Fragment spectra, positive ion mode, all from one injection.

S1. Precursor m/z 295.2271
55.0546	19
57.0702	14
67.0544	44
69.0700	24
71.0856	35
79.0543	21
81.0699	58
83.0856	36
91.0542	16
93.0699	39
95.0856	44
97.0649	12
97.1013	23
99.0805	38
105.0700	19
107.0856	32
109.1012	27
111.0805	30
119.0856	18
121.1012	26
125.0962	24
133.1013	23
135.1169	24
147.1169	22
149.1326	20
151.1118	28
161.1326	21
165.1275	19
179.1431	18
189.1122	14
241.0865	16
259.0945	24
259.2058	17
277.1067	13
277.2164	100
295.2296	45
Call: Ion formula C18H31O3+; adduct and structure open. (p = 1.00). RT 5.9 min.
Peak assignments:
  55.0546: C4H7+
  57.0702: C4H9+
  67.0544: C5H7+
  69.0700: C5H9+
  71.0856: C5H11+
  79.0543: C6H7+
  81.0699: C6H9+
  83.0856: C6H11+
  91.0542: C7H7+
  93.0699: C7H9+
  95.0856: C7H11+
  97.0649: C6H9O+
  97.1013: C7H13+
  99.0805: C6H11O+
  105.0700: C8H9+
  107.0856: C8H11+
  109.1012: C8H13+
  111.0805: C7H11O+
  119.0856: C9H11+
  125.0962: C8H13O+
  133.1013: C10H13+
  135.1169: C10H15+
  147.1169: C11H15+
  149.1326: C11H17+
  151.1118: C10H15O+
  161.1326: C12H17+
  165.1275: C11H17O+
  179.1431: C12H19O+
  259.2058: C18H27O+ (2 H2O lost)
  277.2164: C18H29O2+ (H2O lost)
  295.2296: C18H31O3+ (precursor)

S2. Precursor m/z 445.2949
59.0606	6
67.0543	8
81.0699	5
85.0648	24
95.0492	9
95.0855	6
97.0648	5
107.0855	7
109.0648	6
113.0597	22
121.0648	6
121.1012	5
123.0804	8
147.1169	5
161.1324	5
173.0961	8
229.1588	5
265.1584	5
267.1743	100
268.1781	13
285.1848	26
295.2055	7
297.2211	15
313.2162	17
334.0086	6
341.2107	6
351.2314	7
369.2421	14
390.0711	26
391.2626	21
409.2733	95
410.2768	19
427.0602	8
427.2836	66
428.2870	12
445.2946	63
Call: Ion formula C27H41O5+; adduct and structure open. (p = 1.00). RT 5.7 min.
Peak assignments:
  67.0543: C5H7+
  81.0699: C6H9+
  85.0648: C5H9O+
  95.0492: C6H7O+
  95.0855: C7H11+
  97.0648: C6H9O+
  107.0855: C8H11+
  109.0648: C7H9O+
  113.0597: C6H9O2+
  121.0648: C8H9O+
  123.0804: C8H11O+
  147.1169: C11H15+
  161.1324: C12H17+
  173.0961: C12H13O+
  229.1588: C16H21O+
  267.1743: C19H23O+
  285.1848: C19H25O2+
  295.2055: C21H27O+
  297.2211: C21H29O+
  313.2162: C21H29O2+
  341.2107: C22H29O3+
  351.2314: C24H31O2+ (C3H10O3 lost)
  369.2421: C24H33O3+ (C3H8O2 lost)
  391.2626: C27H35O2+ (3 H2O lost)
  409.2733: C27H37O3+ (2 H2O lost)
  427.2836: C27H39O4+ (H2O lost)
  445.2946: C27H41O5+ (precursor)

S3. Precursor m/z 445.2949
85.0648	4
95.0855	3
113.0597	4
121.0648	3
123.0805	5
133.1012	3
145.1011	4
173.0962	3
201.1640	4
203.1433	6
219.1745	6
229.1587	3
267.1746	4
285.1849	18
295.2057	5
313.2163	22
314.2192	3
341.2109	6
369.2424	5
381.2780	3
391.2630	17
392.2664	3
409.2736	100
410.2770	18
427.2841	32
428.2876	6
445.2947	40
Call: Ion formula C27H41O5+; adduct and structure open. (p = 1.00). RT 5.8 min.
Peak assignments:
  123.0805: C8H11O+
  145.1011: C11H13+
  203.1433: C14H19O+
  219.1745: C15H23O+
  285.1849: C19H25O2+
  295.2057: C21H27O+
  313.2163: C21H29O2+
  341.2109: C22H29O3+
  369.2424: C24H33O3+ (C3H8O2 lost)
  391.2630: C27H35O2+ (3 H2O lost)
  409.2736: C27H37O3+ (2 H2O lost)
  427.2841: C27H39O4+ (H2O lost)
  445.2947: C27H41O5+ (precursor)

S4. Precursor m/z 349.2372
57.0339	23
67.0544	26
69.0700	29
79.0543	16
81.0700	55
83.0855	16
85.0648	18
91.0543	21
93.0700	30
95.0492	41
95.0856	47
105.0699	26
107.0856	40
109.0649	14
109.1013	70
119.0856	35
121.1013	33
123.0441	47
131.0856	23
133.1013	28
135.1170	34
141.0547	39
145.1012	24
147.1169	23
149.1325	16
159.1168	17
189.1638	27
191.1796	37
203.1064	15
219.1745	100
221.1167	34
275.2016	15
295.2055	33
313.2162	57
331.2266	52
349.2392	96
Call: Ion formula C21H33O4+; adduct and structure open. Likely class: Prenol lipids. (p = 1.00). RT 5.8 min.
Peak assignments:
  57.0339: C3H5O+
  67.0544: C5H7+
  69.0700: C5H9+
  79.0543: C6H7+
  81.0700: C6H9+
  83.0855: C6H11+
  85.0648: C5H9O+
  91.0543: C7H7+
  93.0700: C7H9+
  95.0492: C6H7O+
  95.0856: C7H11+
  105.0699: C8H9+
  107.0856: C8H11+
  109.0649: C7H9O+
  109.1013: C8H13+
  119.0856: C9H11+
  123.0441: C7H7O2+
  131.0856: C10H11+
  133.1013: C10H13+
  135.1170: C10H15+
  141.0547: C7H9O3+
  145.1012: C11H13+
  147.1169: C11H15+
  149.1325: C11H17+
  159.1168: C12H15+
  189.1638: C14H21+
  191.1796: C14H23+
  203.1064: C13H15O2+
  219.1745: C15H23O+
  221.1167: C13H17O3+
  275.2016: C18H27O2+ (C3H6O2 lost)
  295.2055: C21H27O+ (3 H2O lost)
  313.2162: C21H29O2+ (2 H2O lost)
  331.2266: C21H31O3+ (H2O lost)
  349.2392: C21H33O4+ (precursor)

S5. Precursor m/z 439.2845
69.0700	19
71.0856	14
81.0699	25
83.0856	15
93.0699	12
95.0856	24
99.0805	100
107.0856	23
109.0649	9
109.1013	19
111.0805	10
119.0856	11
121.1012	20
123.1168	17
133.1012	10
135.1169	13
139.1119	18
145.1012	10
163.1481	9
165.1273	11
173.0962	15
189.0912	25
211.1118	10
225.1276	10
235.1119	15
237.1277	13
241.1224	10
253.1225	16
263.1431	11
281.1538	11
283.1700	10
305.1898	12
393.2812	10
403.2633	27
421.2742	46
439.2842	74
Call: Ion formula C28H39O4+; adduct and structure open. (p = 0.98). RT 5.8 min.
Peak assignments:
  69.0700: C5H9+
  71.0856: C5H11+
  81.0699: C6H9+
  83.0856: C6H11+
  93.0699: C7H9+
  95.0856: C7H11+
  99.0805: C6H11O+
  107.0856: C8H11+
  109.0649: C7H9O+
  109.1013: C8H13+
  111.0805: C7H11O+
  119.0856: C9H11+
  123.1168: C9H15+
  133.1012: C10H13+
  135.1169: C10H15+
  139.1119: C9H15O+
  145.1012: C11H13+
  163.1481: C12H19+
  165.1273: C11H17O+
  173.0962: C12H13O+
  189.0912: C12H13O2+
  211.1118: C15H15O+
  225.1276: C16H17O+
  235.1119: C17H15O+
  237.1277: C17H17O+
  241.1224: C16H17O2+
  253.1225: C17H17O2+
  263.1431: C19H19O+
  281.1538: C19H21O2+
  283.1700: C19H23O2+
  305.1898: C22H25O+
  403.2633: C28H35O2+ (2 H2O lost)
  421.2742: C28H37O3+ (H2O lost)
  439.2842: C28H39O4+ (precursor)

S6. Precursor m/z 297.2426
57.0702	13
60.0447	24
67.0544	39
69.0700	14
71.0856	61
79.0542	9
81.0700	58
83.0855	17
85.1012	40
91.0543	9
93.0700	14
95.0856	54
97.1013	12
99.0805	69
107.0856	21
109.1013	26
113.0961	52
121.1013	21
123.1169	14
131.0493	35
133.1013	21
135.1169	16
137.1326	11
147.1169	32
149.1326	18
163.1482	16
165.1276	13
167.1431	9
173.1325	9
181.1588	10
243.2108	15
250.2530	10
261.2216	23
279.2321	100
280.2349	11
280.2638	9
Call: Ion formula C18H33O3+; adduct and structure open. (p = 1.00). RT 5.7 min.
Peak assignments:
  57.0702: C4H9+
  67.0544: C5H7+
  69.0700: C5H9+
  71.0856: C5H11+
  79.0542: C6H7+
  81.0700: C6H9+
  83.0855: C6H11+
  85.1012: C6H13+
  91.0543: C7H7+
  93.0700: C7H9+
  95.0856: C7H11+
  97.1013: C7H13+
  99.0805: C6H11O+
  107.0856: C8H11+
  109.1013: C8H13+
  113.0961: C7H13O+
  123.1169: C9H15+
  133.1013: C10H13+
  135.1169: C10H15+
  137.1326: C10H17+
  147.1169: C11H15+
  149.1326: C11H17+
  163.1482: C12H19+
  165.1276: C11H17O+
  167.1431: C11H19O+
  181.1588: C12H21O+
  243.2108: C18H27+ (3 H2O lost)
  261.2216: C18H29O+ (2 H2O lost)
  279.2321: C18H31O2+ (H2O lost)

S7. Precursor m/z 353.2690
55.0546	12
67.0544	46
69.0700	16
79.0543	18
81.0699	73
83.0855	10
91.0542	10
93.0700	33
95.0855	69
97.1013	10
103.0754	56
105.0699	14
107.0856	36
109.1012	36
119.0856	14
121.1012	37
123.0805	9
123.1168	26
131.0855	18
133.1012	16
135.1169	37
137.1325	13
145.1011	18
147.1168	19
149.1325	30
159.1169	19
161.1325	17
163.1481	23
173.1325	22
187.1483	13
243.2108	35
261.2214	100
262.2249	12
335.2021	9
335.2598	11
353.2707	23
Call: Lipid MG 18:3 (C21H36O4, [M+H]+); chains and positions are not fixed. (p = 0.93). RT 5.9 min.
Peak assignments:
  55.0546: C4H7+
  67.0544: C5H7+
  69.0700: C5H9+
  79.0543: C6H7+
  81.0699: C6H9+
  83.0855: C6H11+
  91.0542: C7H7+
  93.0700: C7H9+
  95.0855: C7H11+
  97.1013: C7H13+
  103.0754: C5H11O2+
  105.0699: C8H9+
  107.0856: C8H11+
  109.1012: C8H13+
  119.0856: C9H11+
  123.0805: C8H11O+
  123.1168: C9H15+
  131.0855: C10H11+
  133.1012: C10H13+
  135.1169: C10H15+
  137.1325: C10H17+
  145.1011: C11H13+
  147.1168: C11H15+
  149.1325: C11H17+
  159.1169: C12H15+
  161.1325: C12H17+
  163.1481: C12H19+
  173.1325: C13H17+
  187.1483: C14H19+
  243.2108: C18H27+
  261.2214: C18H29O+ (C3H8O3 lost)
  353.2707: C21H37O4+ (precursor)

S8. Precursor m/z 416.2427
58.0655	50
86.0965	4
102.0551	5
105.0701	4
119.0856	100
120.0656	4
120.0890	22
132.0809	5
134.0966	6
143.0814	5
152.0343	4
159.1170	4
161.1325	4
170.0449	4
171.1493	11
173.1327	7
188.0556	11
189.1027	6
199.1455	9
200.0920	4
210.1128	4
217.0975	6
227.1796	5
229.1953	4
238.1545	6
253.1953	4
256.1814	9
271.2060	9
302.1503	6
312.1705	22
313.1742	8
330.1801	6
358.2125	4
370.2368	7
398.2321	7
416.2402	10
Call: Ion C24H34NO5+, likely [M+H]+ of C24H33NO5; structure open. (p = 0.91). RT 5.9 min.
Peak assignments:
  58.0655: C3H8N+
  102.0551: C4H8NO2+
  119.0856: C9H11+
  120.0656: C4H10NO3+
  132.0809: C9H10N+
  134.0966: C9H12N+
  152.0343: C7H6NO3+
  159.1170: C12H15+
  173.1327: C13H17+
  188.0556: C7H10NO5+
  210.1128: C11H16NO3+
  227.1796: C17H23+
  229.1953: C17H25+
  271.2060: C19H27O+
  370.2368: C23H32NO3+ (CH2O2 lost)
  398.2321: C24H32NO4+ (H2O lost)
  416.2402: C24H34NO5+ (precursor)

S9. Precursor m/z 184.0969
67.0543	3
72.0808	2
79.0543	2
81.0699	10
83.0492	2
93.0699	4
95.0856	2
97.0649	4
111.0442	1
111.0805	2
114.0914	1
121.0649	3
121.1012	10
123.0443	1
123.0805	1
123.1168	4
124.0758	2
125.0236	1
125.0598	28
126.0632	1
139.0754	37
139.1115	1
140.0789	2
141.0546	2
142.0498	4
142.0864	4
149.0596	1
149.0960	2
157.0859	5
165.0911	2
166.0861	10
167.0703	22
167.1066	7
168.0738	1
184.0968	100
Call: Ion C9H14NO3+, likely [M+H]+ of C9H13NO3; structure open. (p = 0.93). RT 5.8 min.
Chance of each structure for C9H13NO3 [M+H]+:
  3-Aipta, CC(=O)C1=C(O)C(C(C)C)NC1=O, p=0.20
  not listed, p=0.80
Peak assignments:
  67.0543: C5H7+
  72.0808: C4H10N+
  79.0543: C6H7+
  81.0699: C6H9+
  83.0492: C5H7O+
  93.0699: C7H9+ (C2H5NO3 lost)
  95.0856: C7H11+ (C2H3NO3 lost)
  97.0649: C6H9O+ (C3H5NO2 lost)
  111.0442: C6H7O2+ (C3H7NO lost)
  111.0805: C7H11O+ (C2H3NO2 lost)
  121.0649: C8H9O+ (CH5NO2 lost)
  124.0758: C7H10NO+ (C2H4O2 lost)
  125.0598: C7H9O2+ (C2H5NO lost)
  139.0754: C8H11O2+ (CH3NO lost)
  141.0546: C7H9O3+ (C2H5N lost)
  142.0498: C6H8NO3+ (C3H6 lost)
  142.0864: C7H12NO2+ (C2H2O lost)
  157.0859: C8H13O3+ (HCN lost)
  166.0861: C9H12NO2+ (H2O lost)
  167.0703: C9H11O3+ (NH3 lost)
  184.0968: C9H14NO3+ (precursor)

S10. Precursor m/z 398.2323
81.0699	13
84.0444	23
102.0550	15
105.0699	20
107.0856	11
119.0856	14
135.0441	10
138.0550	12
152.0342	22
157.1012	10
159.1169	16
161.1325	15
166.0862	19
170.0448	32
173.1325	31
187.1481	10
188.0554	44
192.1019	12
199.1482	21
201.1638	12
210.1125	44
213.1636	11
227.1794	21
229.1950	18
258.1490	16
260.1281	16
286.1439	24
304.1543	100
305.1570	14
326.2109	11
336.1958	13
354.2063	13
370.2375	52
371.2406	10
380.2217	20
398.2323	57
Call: Best ion formula, uncertain: C24H32NO4+. (p = 0.67). RT 5.8 min.
Peak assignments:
  81.0699: C6H9+
  84.0444: C4H6NO+
  102.0550: C4H8NO2+
  105.0699: C8H9+
  107.0856: C8H11+
  119.0856: C9H11+
  135.0441: C8H7O2+
  138.0550: C7H8NO2+
  152.0342: C7H6NO3+
  157.1012: C12H13+
  159.1169: C12H15+
  161.1325: C12H17+
  166.0862: C9H12NO2+
  170.0448: C7H8NO4+
  173.1325: C13H17+
  187.1481: C14H19+
  192.1019: C11H14NO2+
  199.1482: C15H19+
  201.1638: C15H21+
  210.1125: C11H16NO3+
  213.1636: C16H21+
  227.1794: C17H23+
  229.1950: C17H25+
  258.1490: C16H20NO2+
  260.1281: C15H18NO3+
  286.1439: C17H20NO3+
  304.1543: C17H22NO4+ (C7H10 lost)
  326.2109: C21H28NO2+ (C3H4O2 lost)
  336.1958: C22H26NO2+ (C2H6O2 lost)
  354.2063: C22H28NO3+ (C2H4O lost)
  370.2375: C23H32NO3+ (CO lost)
  380.2217: C24H30NO3+ (H2O lost)
  398.2323: C24H32NO4+ (precursor)

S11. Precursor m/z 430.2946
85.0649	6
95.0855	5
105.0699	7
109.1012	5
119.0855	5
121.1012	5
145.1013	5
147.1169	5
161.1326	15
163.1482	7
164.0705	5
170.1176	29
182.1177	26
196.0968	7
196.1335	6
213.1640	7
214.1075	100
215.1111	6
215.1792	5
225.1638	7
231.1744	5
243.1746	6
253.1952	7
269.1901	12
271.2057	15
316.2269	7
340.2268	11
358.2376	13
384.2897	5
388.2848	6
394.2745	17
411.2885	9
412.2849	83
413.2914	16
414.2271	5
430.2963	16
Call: [M+H]+ of C26H39NO4; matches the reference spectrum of CCC(C)c1c(O)c(C(=O)C2C3C(C)CC(C)CC3C=CC2C2(C)OC2C)c(O)n1C. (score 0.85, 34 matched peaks). RT 5.9 min.
Peak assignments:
  95.0855: C7H11+
  105.0699: C8H9+
  109.1012: C8H13+
  119.0855: C9H11+
  145.1013: C11H13+
  147.1169: C11H15+
  161.1326: C12H17+
  163.1482: C12H19+
  170.1176: C9H16NO2+ (piece *c1c(O)c(C(C)CC)n(C)c1O)
  182.1177: C10H16NO2+
  196.0968: C10H14NO3+ (piece *C(=O)c1c(O)c(C(C)CC)n(C)c1O)
  196.1335: C11H18NO2+
  213.1640: C16H21+
  214.1075: C10H16NO4+
  215.1792: C16H23+
  225.1638: C17H21+
  231.1744: C16H23O+
  243.1746: C17H23O+
  316.2269: C20H30NO2+
  340.2268: C22H30NO2+ (C4H10O2 lost)
  358.2376: C22H32NO3+ (piece *C1C=CC2CC(C)CC(C)C2C1C(=O)c1c(O)c(C(C)CC)n(C)c1O)
  384.2897: C25H38NO2+ (CH2O2 lost)
  388.2848: C24H38NO3+ (C2H2O lost)
  394.2745: C26H36NO2+ (2 H2O lost)
  412.2849: C26H38NO3+ (H2O lost)
  430.2963: C26H40NO4+ (precursor)

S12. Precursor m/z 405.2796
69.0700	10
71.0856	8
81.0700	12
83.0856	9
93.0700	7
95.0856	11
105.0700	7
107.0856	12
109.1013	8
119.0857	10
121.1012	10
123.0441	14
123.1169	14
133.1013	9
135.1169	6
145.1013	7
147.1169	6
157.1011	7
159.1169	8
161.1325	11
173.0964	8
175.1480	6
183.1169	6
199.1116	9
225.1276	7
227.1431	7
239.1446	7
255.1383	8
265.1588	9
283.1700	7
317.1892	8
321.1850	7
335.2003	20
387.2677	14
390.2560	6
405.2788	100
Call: Best ion formula, uncertain: C28H37O2+. (p = 0.89). RT 5.9 min.
Peak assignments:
  69.0700: C5H9+
  71.0856: C5H11+
  81.0700: C6H9+
  83.0856: C6H11+
  93.0700: C7H9+
  95.0856: C7H11+
  105.0700: C8H9+
  107.0856: C8H11+
  109.1013: C8H13+
  119.0857: C9H11+
  123.0441: C7H7O2+
  123.1169: C9H15+
  133.1013: C10H13+
  135.1169: C10H15+
  145.1013: C11H13+
  147.1169: C11H15+
  157.1011: C12H13+
  159.1169: C12H15+
  161.1325: C12H17+
  173.0964: C12H13O+
  175.1480: C13H19+
  183.1169: C14H15+
  199.1116: C14H15O+
  225.1276: C16H17O+
  227.1431: C16H19O+
  255.1383: C17H19O2+
  265.1588: C19H21O+
  283.1700: C19H23O2+
  317.1892: C23H25O+ (C5H12O lost)
  321.1850: C22H25O2+ (C6H12 lost)
  335.2003: C23H27O2+ (C5H10 lost)
  387.2677: C28H35O+ (H2O lost)
  390.2560: C27H34O2+•
  405.2788: C28H37O2+ (precursor)

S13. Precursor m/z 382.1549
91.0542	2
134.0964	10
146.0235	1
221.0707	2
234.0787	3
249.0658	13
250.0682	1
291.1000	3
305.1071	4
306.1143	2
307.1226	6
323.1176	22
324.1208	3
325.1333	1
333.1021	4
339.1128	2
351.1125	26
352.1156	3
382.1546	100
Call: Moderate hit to Benzomalvin-A, CN1C(=O)c2ccccc2-n2c(nc3ccccc3c2=O)C1Cc1ccccc1; C24H19N3O2 as [M+H]+. The formula is firmer than the structure. Belongs to Organoheterocyclic compounds > Pyrimidodiazepines. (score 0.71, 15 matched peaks). RT 5.7 min.
Peak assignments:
  134.0964: C9H12N+
  221.0707: C14H9N2O+
  234.0787: C15H10N2O+•
  249.0658: C15H9N2O2+
  291.1000: C17H13N3O2+•
  305.1071: C22H13N2+ (C2H7NO2 lost)
  307.1226: C22H15N2+ (C2H5NO2 lost)
  323.1176: C22H15N2O+ (C2H5NO lost)
  333.1021: C23H13N2O+ (CH7NO lost)
  351.1125: C23H15N2O2+ (CH5N lost)
  382.1546: C24H20N3O2+ (precursor)

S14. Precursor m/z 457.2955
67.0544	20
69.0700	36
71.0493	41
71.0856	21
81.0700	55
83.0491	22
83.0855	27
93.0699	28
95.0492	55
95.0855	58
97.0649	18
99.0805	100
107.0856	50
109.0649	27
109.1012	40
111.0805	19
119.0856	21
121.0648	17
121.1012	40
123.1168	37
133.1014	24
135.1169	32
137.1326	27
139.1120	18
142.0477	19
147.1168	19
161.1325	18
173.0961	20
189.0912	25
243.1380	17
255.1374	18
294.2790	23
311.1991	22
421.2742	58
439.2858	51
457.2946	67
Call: Best ion formula, uncertain: C28H41O5+. (p = 0.78). RT 5.6 min.
Peak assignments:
  67.0544: C5H7+
  69.0700: C5H9+
  71.0493: C4H7O+
  71.0856: C5H11+
  81.0700: C6H9+
  83.0491: C5H7O+
  83.0855: C6H11+
  93.0699: C7H9+
  95.0492: C6H7O+
  95.0855: C7H11+
  97.0649: C6H9O+
  99.0805: C6H11O+
  107.0856: C8H11+
  109.0649: C7H9O+
  109.1012: C8H13+
  111.0805: C7H11O+
  119.0856: C9H11+
  121.0648: C8H9O+
  123.1168: C9H15+
  133.1014: C10H13+
  135.1169: C10H15+
  137.1326: C10H17+
  139.1120: C9H15O+
  147.1168: C11H15+
  161.1325: C12H17+
  173.0961: C12H13O+
  189.0912: C12H13O2+
  243.1380: C16H19O2+
  255.1374: C17H19O2+
  421.2742: C28H37O3+ (2 H2O lost)
  439.2858: C28H39O4+ (H2O lost)
  457.2946: C28H41O5+ (precursor)

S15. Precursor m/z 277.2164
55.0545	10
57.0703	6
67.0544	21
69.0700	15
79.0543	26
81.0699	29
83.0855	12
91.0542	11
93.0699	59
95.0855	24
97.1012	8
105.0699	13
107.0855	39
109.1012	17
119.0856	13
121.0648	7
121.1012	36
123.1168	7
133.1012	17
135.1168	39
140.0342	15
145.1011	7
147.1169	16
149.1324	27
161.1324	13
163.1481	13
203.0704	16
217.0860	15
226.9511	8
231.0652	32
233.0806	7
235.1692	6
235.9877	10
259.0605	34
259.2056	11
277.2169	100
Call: Ion formula C18H29O2+; adduct and structure open. (p = 1.00). RT 5.9 min.
Peak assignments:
  55.0545: C4H7+
  57.0703: C4H9+
  67.0544: C5H7+
  69.0700: C5H9+
  79.0543: C6H7+
  81.0699: C6H9+
  83.0855: C6H11+
  91.0542: C7H7+
  93.0699: C7H9+
  95.0855: C7H11+
  97.1012: C7H13+
  105.0699: C8H9+
  107.0855: C8H11+
  109.1012: C8H13+
  119.0856: C9H11+
  121.0648: C8H9O+
  123.1168: C9H15+
  133.1012: C10H13+
  135.1168: C10H15+
  145.1011: C11H13+
  147.1169: C11H15+
  149.1324: C11H17+
  161.1324: C12H17+
  163.1481: C12H19+
  235.1692: C15H23O2+ (C3H6 lost)
  259.2056: C18H27O+ (H2O lost)
  277.2169: C18H29O2+ (precursor)

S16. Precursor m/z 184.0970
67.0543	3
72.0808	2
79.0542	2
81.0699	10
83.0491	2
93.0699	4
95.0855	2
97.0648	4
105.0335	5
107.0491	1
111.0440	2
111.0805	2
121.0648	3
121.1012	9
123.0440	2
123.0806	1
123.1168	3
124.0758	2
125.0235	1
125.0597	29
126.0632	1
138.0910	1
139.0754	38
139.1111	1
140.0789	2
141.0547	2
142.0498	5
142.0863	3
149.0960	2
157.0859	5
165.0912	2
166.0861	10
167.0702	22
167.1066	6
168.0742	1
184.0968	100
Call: Ion C9H14NO3+, likely [M+H]+ of C9H13NO3; structure open. (p = 0.93). RT 5.6 min.
Chance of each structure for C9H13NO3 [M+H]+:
  3-Aipta, CC(=O)C1=C(O)C(C(C)C)NC1=O, p=0.20
  not listed, p=0.80
Peak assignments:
  67.0543: C5H7+
  72.0808: C4H10N+
  79.0542: C6H7+
  81.0699: C6H9+
  83.0491: C5H7O+
  93.0699: C7H9+ (C2H5NO3 lost)
  95.0855: C7H11+ (C2H3NO3 lost)
  97.0648: C6H9O+ (C3H5NO2 lost)
  105.0335: C7H5O+ (C2H9NO2 lost)
  111.0440: C6H7O2+ (C3H7NO lost)
  111.0805: C7H11O+ (C2H3NO2 lost)
  121.0648: C8H9O+ (CH5NO2 lost)
  123.0440: C7H7O2+ (C2H7NO lost)
  124.0758: C7H10NO+ (C2H4O2 lost)
  125.0597: C7H9O2+ (C2H5NO lost)
  139.0754: C8H11O2+ (CH3NO lost)
  141.0547: C7H9O3+ (C2H5N lost)
  142.0498: C6H8NO3+ (C3H6 lost)
  142.0863: C7H12NO2+ (C2H2O lost)
  157.0859: C8H13O3+ (HCN lost)
  166.0861: C9H12NO2+ (H2O lost)
  167.0702: C9H11O3+ (NH3 lost)
  184.0968: C9H14NO3+ (precursor)

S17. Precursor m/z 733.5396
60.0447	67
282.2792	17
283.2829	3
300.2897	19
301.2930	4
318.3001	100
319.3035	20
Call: Not annotated. RT 5.9 min.

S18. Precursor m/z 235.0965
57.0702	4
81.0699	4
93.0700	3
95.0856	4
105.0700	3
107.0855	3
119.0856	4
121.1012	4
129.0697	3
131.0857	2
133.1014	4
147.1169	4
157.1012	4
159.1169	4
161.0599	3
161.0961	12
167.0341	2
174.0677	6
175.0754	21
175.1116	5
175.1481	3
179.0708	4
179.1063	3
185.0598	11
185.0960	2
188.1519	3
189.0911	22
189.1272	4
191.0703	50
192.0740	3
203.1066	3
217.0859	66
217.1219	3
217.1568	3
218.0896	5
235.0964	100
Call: Ion C13H15O4+, likely [M+H]+ of C13H14O4; structure open. (p = 0.83). RT 5.6 min.
Peak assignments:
  57.0702: C4H9+
  81.0699: C6H9+
  93.0700: C7H9+
  95.0856: C7H11+
  105.0700: C8H9+
  107.0855: C8H11+
  119.0856: C9H11+
  129.0697: C10H9+
  133.1014: C10H13+
  147.1169: C11H15+ (C2O4 lost)
  157.1012: C12H13+ (CH2O4 lost)
  161.0599: C10H9O2+ (C3H6O2 lost)
  161.0961: C11H13O+ (C2H2O3 lost)
  175.0754: C11H11O2+ (C2H4O2 lost)
  179.0708: C10H11O3+ (C3H4O lost)
  185.0598: C12H9O2+ (CH6O2 lost)
  189.0911: C12H13O2+ (CH2O2 lost)
  191.0703: C11H11O3+ (C2H4O lost)
  217.0859: C13H13O3+ (H2O lost)
  235.0964: C13H15O4+ (precursor)

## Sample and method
Source: Alternaria
Acquired on: Q Exactive
Extract: ethyl acetate
Material: fungal culture extract
Time: 3 weeks
Method: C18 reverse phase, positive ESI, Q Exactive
Title: Chemical and Genetic Fungal Diversity
